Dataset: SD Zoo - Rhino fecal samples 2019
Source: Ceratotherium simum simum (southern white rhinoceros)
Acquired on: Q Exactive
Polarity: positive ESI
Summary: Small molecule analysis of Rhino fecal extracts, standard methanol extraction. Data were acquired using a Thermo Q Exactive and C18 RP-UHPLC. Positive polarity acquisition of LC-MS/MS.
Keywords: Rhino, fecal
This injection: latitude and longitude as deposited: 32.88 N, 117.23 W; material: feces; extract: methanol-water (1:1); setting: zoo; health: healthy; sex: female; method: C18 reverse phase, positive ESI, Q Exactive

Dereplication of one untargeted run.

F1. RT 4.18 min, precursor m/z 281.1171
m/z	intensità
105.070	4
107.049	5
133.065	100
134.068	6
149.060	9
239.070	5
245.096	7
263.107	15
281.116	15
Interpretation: Ion formula C18H17O3+; adduct and structure open. Likely class: Furanoid lignans. Estimated probability 0.98.
Peak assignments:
- 281.116: C18H17O3+ precursor
- 263.107: C18H15O2+ (H2O lost)
- 245.096: C18H13O+ (2 H2O lost)
- 239.070: C15H11O3+ (C3H6 lost)
- 149.060: C9H9O2+
- 133.065: C9H9O+
- 107.049: C7H7O+
Candidates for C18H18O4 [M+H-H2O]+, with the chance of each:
- Enterolactone, O=C1OCC(Cc2cccc(O)c2)C1Cc1cccc(O)c1 30%
- other 70%

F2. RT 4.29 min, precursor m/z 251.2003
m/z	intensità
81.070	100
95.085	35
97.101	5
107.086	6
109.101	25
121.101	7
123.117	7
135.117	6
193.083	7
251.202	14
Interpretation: Ion formula C16H27O2+; adduct and structure open. Estimated probability 1.00.
Peak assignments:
- 251.202: C16H27O2+ precursor
- 135.117: C10H15+
- 123.117: C9H15+
- 121.101: C9H13+
- 109.101: C8H13+
- 107.086: C8H11+
- 97.101: C7H13+
- 95.085: C7H11+
- 81.070: C6H9+

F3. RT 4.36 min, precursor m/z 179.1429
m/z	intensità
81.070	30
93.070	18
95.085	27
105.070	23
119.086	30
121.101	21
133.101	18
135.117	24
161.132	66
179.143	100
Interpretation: Ion formula C12H19O+; adduct and structure open. Estimated probability 1.00.
Peak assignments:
- 179.143: C12H19O+ precursor
- 161.132: C12H17+ (H2O lost)
- 135.117: C10H15+ (C2H4O lost)
- 133.101: C10H13+ (C2H6O lost)
- 121.101: C9H13+ (C3H6O lost)
- 119.086: C9H11+ (C3H8O lost)
- 105.070: C8H9+ (C4H10O lost)
- 95.085: C7H11+ (C5H8O lost)
- 93.070: C7H9+ (C5H10O lost)
- 81.070: C6H9+ (C6H10O lost)

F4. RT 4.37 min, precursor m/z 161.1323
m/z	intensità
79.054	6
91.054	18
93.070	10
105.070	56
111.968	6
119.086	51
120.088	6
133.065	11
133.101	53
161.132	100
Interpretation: Ion formula C12H17+; adduct and structure open. Estimated probability 1.00.
Peak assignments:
- 161.132: C12H17+ precursor
- 133.101: C10H13+ (C2H4 lost)
- 119.086: C9H11+ (C3H6 lost)
- 105.070: C8H9+ (C4H8 lost)
- 93.070: C7H9+ (C5H8 lost)
- 91.054: C7H7+ (C5H10 lost)
- 79.054: C6H7+ (C6H10 lost)

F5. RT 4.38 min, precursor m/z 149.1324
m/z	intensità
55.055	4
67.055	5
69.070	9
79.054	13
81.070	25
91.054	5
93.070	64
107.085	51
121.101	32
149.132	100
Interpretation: Ion formula C11H17+; adduct and structure open. Estimated probability 1.00.
Peak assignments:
- 149.132: C11H17+ precursor
- 121.101: C9H13+ (C2H4 lost)
- 107.085: C8H11+ (C3H6 lost)
- 93.070: C7H9+ (C4H8 lost)
- 91.054: C7H7+ (C4H10 lost)
- 81.070: C6H9+ (C5H8 lost)
- 79.054: C6H7+ (C5H10 lost)
- 69.070: C5H9+ (C6H8 lost)
- 67.055: C5H7+ (C6H10 lost)
- 55.055: C4H7+ (C7H10 lost)

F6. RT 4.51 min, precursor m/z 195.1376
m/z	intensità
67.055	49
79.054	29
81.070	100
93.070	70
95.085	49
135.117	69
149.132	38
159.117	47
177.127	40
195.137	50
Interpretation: Ion formula C12H19O2+; adduct and structure open. Estimated probability 1.00.
Peak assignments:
- 195.137: C12H19O2+ precursor
- 177.127: C12H17O+ (H2O lost)
- 159.117: C12H15+ (2 H2O lost)
- 149.132: C11H17+ (CH2O2 lost)
- 135.117: C10H15+ (C2H4O2 lost)
- 95.085: C7H11+
- 93.070: C7H9+
- 81.070: C6H9+
- 79.054: C6H7+
- 67.055: C5H7+

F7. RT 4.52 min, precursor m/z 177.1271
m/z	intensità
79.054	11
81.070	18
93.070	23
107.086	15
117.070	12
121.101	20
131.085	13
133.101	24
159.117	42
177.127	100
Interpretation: Ion formula C12H17O+; adduct and structure open. Estimated probability 1.00.
Peak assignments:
- 177.127: C12H17O+ precursor
- 159.117: C12H15+ (H2O lost)
- 133.101: C10H13+ (C2H4O lost)
- 131.085: C10H11+ (C2H6O lost)
- 121.101: C9H13+ (C3H4O lost)
- 117.070: C9H9+ (C3H8O lost)
- 107.086: C8H11+ (C4H6O lost)
- 93.070: C7H9+ (C5H8O lost)
- 81.070: C6H9+ (C6H8O lost)
- 79.054: C6H7+ (C6H10O lost)

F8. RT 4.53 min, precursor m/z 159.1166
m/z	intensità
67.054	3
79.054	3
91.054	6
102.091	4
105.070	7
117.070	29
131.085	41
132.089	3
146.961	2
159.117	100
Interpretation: Ion formula C12H15+; adduct and structure open. Estimated probability 1.00.
Peak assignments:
- 159.117: C12H15+ precursor
- 131.085: C10H11+ (C2H4 lost)
- 117.070: C9H9+ (C3H6 lost)
- 105.070: C8H9+ (C4H6 lost)
- 91.054: C7H7+ (C5H8 lost)
- 79.054: C6H7+ (C6H8 lost)
- 67.054: C5H7+ (C7H8 lost)

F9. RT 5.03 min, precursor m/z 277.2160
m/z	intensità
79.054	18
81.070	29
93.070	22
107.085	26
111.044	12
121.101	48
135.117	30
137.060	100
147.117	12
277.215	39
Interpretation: Ion formula C18H29O2+; adduct and structure open. Estimated probability 1.00.
Peak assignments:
- 277.215: C18H29O2+ precursor
- 147.117: C11H15+
- 137.060: C8H9O2+
- 135.117: C10H15+
- 121.101: C9H13+
- 111.044: C6H7O2+
- 107.085: C8H11+
- 93.070: C7H9+
- 81.070: C6H9+
- 79.054: C6H7+

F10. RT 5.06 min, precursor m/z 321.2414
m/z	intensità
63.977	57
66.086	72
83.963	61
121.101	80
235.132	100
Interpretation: Not annotated.

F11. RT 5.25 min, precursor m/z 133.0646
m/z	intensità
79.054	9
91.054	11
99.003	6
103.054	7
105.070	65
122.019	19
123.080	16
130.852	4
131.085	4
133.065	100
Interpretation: Ion formula C9H9O+; adduct and structure open. Estimated probability 1.00.
Peak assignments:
- 133.065: C9H9O+ precursor
- 105.070: C8H9+ (CO lost)
- 103.054: C8H7+ (CH2O lost)
- 91.054: C7H7+ (C2H2O lost)
- 79.054: C6H7+ (C3H2O lost)

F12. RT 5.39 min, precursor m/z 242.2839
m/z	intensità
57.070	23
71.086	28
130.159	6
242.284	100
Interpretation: Ion formula C16H36N+; adduct and structure open. Likely class: Organonitrogen compounds. Estimated probability 1.00.
Peak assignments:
- 242.284: C16H36N+ precursor
- 130.159: C8H20N+
- 71.086: C5H11+
- 57.070: C4H9+
